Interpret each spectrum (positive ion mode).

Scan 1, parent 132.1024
Large: 86.097 [C5H12N+]
Medium: 72.937 87.100 90.948 113.964
Small: 69.070 132.102 [C6H14NO2+ precursor]
-> Ion C6H14NO2+, likely [M+H]+ of C6H13NO2; structure open. Confidence 0.99. Eluted at 90 s.
Structure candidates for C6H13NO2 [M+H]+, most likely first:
  Leucine, CC(C)CC(N)C(=O)O, p=17%
  Isoleucine, CCC(C)C(N)C(=O)O, p=12%
  Norleucine, CCCCC(N)C(=O)O, p=5%
  something else, p=66%

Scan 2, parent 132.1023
Large: 86.097 [C5H12N+]
Medium: 72.937 87.100 90.948 113.964
Small: 69.070 132.102 [C6H14NO2+ precursor]
-> Ion C6H14NO2+, likely [M+H]+ of C6H13NO2; structure open. Class: Carboxylic acids and derivatives. Confidence 0.99. Eluted at 102 s.
Structure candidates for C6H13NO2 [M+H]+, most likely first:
  Leucine, CC(C)CC(N)C(=O)O, p=17%
  Isoleucine, CCC(C)C(N)C(=O)O, p=12%
  Norleucine, CCCCC(N)C(=O)O, p=5%
  something else, p=66%

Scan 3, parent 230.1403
Large: 230.140 [C12H16N5+ precursor]
Medium: 72.081 [C4H10N+] 86.097 [C5H12N+] 124.087 [C6H10N3+] 126.128 148.087 [C8H10N3+] 211.127
Small: 129.092
-> Ion formula C12H16N5+; adduct and structure open. Confidence 0.97. Eluted at 140 s.

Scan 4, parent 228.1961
Large: 67.055 [C5H7+] 81.070 [C6H9+] 83.086 [C6H11+] 95.086 [C7H11+] 109.101 [C8H13+] 175.149 [C13H19+]
Medium: 55.055 [C4H7+] 69.070 [C5H9+] 82.065 [C5H8N+] 85.065 [C5H9O+] 90.977 91.980 93.070 [C7H9+] 96.089 97.065 [C6H9O+] 97.101 [C7H13+] 107.086 [C8H11+] 110.105 111.081 [C7H11O+] 119.086 [C9H11+] 121.102 [C9H13+] 123.117 [C9H15+] 124.087 133.102 [C10H13+] 137.096 147.117 [C11H15+] 148.087 149.133 [C11H17+] 151.148 [C11H19+] 163.965 176.152 189.114 193.159 [C13H21O+] 194.162 211.169 [C13H23O2+] 228.196 [C13H26NO2+ precursor]
-> Ion formula C13H26NO2+; adduct and structure open. Confidence 1.00. Eluted at 254 s.

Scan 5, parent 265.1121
Large: 122.072 [C6H8N3+] 144.048 [C6H10NOS+]
Medium: 59.061 [C2H7N2+] 123.075 124.087 [C6H10N3+] 128.954
Small: 165.114 [C8H13N4+] 207.125 [C10H15N4O+]
-> Ion formula C12H17N4OS+; adduct and structure open. Class: Diazines. Confidence 1.00. Eluted at 281 s.

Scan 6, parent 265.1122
Large: 122.072 [C6H8N3+]
Medium: 59.061 [C2H7N2+] 123.075 128.954 144.048 [C6H10NOS+]
Small: 81.045 165.114 206.140 207.125 [C10H15N4O+]
-> Ion formula C12H17N4OS+; adduct and structure open. Confidence 1.00. Eluted at 293 s.

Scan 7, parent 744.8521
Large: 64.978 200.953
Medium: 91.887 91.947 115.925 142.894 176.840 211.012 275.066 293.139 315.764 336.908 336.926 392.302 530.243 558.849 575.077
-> Not annotated. Eluted at 321 s.

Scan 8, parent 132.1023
Large: 86.097 [C5H12N+]
Medium: 62.929 87.100 88.004 89.002 121.966 132.102 [C6H14NO2+ precursor]
Small: 64.928 88.022 90.977 97.010 103.956 115.964 123.965
-> Ion C6H14NO2+, likely [M+H]+ of C6H13NO2; structure open. Class: Carboxylic acids and derivatives. Confidence 0.97. Eluted at 324 s.
Structure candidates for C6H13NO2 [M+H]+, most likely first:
  Leucine, CC(C)CC(N)C(=O)O, p=39%
  Isoleucine, CCC(C)C(N)C(=O)O, p=13%
  something else, p=48%

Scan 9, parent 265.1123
Large: 122.072 [C6H8N3+] 144.048 [C6H10NOS+]
Medium: 59.061 [C2H7N2+] 123.075 128.954 165.113 [C8H13N4+] 206.141 207.125 [C10H15N4O+]
Small: 81.045 98.984 124.087
-> Ion formula C12H17N4OS+; adduct and structure open. Class: Diazines. Confidence 1.00. Eluted at 339 s.

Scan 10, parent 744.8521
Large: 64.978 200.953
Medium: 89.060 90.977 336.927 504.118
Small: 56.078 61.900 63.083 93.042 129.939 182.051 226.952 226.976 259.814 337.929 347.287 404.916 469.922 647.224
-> Unassigned. Eluted at 364 s.

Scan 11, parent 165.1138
Large: 84.960 107.061 [C6H7N2+] 120.081 124.087 [C6H10N3+] 148.087 [C8H10N3+]
Medium: 59.061 [C2H7N2+] 83.061 [C4H7N2+] 125.071 165.114 [C8H13N4+ precursor]
Small: 102.970 125.091 149.091
-> Ion formula C8H13N4+; adduct and structure open. Confidence 1.00. Eluted at 368 s.

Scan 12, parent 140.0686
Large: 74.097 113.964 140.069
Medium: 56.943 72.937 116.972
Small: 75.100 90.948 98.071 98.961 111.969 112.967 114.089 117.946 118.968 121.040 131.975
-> Unassigned. Eluted at 372 s.

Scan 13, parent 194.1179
Large: 135.044 [C8H7O2+] 194.118 [C11H16NO2+ precursor]
Medium: 58.066 [C3H8N+] 89.060 113.964 125.965 133.087 149.061 [C9H9O2+] 153.028 171.039 172.978
Small: 91.972 108.948 135.067 [C8H9NO+•] 166.930 176.082 178.098 [C11H14O2+•]
-> Ion C11H16NO2+, likely [M+H]+ of C11H15NO2; structure open. Confidence 0.95. Eluted at 385 s.
Structure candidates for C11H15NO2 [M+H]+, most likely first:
  1,3-Benzodioxolylbutanamine, CCC(N)Cc1ccc2c(c1)OCO2, p=6%
  CNC(C)Cc1cccc(C(=O)O)c1 (in silico), p=4%
  something else, p=90%

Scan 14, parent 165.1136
Large: 107.061 [C6H7N2+] 124.087 [C6H10N3+] 148.087 [C8H10N3+] 165.114 [C8H13N4+ precursor]
Medium: 59.061 [C2H7N2+] 83.061 [C4H7N2+] 84.960 120.081 125.071
-> Ion formula C8H13N4+; adduct and structure open. Confidence 1.00. Eluted at 389 s.

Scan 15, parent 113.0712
Large: 69.045 [C3H5N2+] 70.065 [C4H8N+] 83.061 [C4H7N2+] 95.060 [C5H7N2+] 96.081 113.071 [C5H9N2O+ precursor]
Medium: 54.034 [C3H4N+] 56.050 [C3H6N+] 58.066 [C3H8N+] 59.061 [C2H7N2+] 60.045 [C2H6NO+] 68.050 [C4H6N+] 69.070 71.029 71.061 [C3H7N2+] 72.081 89.002 91.001 96.045 [C5H6NO+]
Small: 55.055 [C4H7+] 60.087 62.024 62.938 67.076 71.086 96.064 97.065 104.112
-> Ion C5H9N2O+, likely [M+H]+ of C5H8N2O; structure open. Confidence 0.86. Eluted at 398 s.

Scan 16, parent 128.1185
Large: 70.065 [C4H8N+] 85.076 [C4H9N2+] 111.092 [C6H11N2+]
Medium: 58.066 [C3H8N+] 59.061 [C2H7N2+] 60.045 83.061 [C4H7N2+] 84.045 86.060 112.095 128.119 [C6H14N3+ precursor]
Small: 72.081 82.065 [C5H8N+] 84.081 86.071 100.087
-> Ion formula C6H14N3+; adduct and structure open. Confidence 1.00. Eluted at 402 s.
Structure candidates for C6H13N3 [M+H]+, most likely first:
  2-(2-methyl-4,5-dihydroimidazol-1-yl)ethanamine, CC1=NCCN1CCN, p=10%
  something else, p=90%

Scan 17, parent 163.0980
Large: 54.034 [C3H4N+] 81.045 [C4H5N2+] 82.053 122.072 [C6H8N3+] 123.079 [C6H9N3+•] 148.087 163.098 [C8H11N4+ precursor]
Medium: 55.055 [C4H7+] 57.070 [C4H9+] 59.061 [C2H7N2+] 83.061 [C4H7N2+] 89.060 95.060 [C5H7N2+] 97.076 [C5H9N2+] 107.061 [C6H7N2+] 121.064 [C6H7N3+•] 123.067 [C5H7N4+] 124.087 [C6H10N3+] 136.087 [C7H10N3+] 140.082
Small: 80.037 107.070 110.072 121.076
-> Ion formula C8H11N4+; adduct and structure open. Confidence 1.00. Eluted at 402 s.

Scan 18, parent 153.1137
Large: 110.072 [C5H8N3+] 111.079 112.087 [C5H10N3+] 153.114 [C7H13N4+ precursor]
Medium: 70.066 [C4H8N+] 71.061 [C3H7N2+] 72.081 [C4H10N+] 83.061 [C4H7N2+] 95.061 [C5H7N2+] 109.076 [C6H9N2+] 111.092 [C6H11N2+] 135.080 136.087 [C7H10N3+]
Small: 59.061 85.076 [C4H9N2+] 94.053 97.076 113.108 [C6H13N2+] 113.964 122.072 126.103 134.072 137.108 138.066
-> Ion formula C7H13N4+; adduct and structure open. Confidence 1.00. Eluted at 404 s.

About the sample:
Instrument: Q Exactive
Method: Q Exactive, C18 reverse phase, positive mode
Run type: blank
Study: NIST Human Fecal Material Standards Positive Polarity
